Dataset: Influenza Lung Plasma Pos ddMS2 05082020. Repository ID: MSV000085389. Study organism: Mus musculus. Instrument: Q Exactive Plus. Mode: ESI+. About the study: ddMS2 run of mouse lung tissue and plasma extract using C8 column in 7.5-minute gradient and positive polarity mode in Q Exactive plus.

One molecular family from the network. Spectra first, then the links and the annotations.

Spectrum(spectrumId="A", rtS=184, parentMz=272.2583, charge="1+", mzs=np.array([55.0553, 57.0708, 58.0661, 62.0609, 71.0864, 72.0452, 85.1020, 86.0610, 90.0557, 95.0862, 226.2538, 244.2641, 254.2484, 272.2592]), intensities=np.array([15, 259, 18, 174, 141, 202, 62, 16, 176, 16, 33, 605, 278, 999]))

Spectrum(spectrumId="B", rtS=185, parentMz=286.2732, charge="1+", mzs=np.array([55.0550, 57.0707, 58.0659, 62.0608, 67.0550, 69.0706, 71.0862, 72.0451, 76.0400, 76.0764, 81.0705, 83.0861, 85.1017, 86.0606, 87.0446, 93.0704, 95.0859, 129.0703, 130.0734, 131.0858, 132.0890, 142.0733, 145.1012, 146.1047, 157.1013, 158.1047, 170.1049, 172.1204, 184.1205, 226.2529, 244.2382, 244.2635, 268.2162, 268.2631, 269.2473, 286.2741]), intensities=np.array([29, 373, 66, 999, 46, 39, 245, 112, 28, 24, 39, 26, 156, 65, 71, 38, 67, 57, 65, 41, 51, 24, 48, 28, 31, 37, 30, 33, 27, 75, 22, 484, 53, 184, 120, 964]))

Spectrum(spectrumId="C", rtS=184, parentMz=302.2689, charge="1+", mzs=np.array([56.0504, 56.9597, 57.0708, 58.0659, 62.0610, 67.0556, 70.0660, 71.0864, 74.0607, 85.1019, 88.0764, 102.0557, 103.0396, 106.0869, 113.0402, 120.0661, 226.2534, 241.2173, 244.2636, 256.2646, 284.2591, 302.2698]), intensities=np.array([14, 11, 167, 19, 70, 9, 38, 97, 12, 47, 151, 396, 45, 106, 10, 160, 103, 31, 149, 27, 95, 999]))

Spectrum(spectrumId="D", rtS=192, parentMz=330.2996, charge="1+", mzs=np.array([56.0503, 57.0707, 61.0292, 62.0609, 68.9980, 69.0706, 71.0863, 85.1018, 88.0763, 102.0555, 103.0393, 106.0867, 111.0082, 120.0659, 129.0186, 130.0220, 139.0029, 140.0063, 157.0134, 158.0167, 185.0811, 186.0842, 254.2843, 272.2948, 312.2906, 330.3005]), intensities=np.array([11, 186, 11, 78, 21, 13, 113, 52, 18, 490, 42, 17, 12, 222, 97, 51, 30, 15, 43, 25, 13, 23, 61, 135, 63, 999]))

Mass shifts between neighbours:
B - A: 14.0148 (+CH2)
C - A: 30.0106 (+CH2O)
D - C: 28.0307 (+C2H4)

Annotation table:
B: Lipid: NAE 15:0 (C17H35NO2, [M+H]+). The spectrum gives chain length, not branching or attachment site.
A: Ion C16H34NO2+, likely [M+H]+ of C16H33NO2; structure open. (p = 0.88)
C: Ion C17H36NO3+, likely [M+H]+ of C17H35NO3; structure open.
D: The ion is C19H40NO3+. Likely class: Fatty Acyls. (p = 0.99)
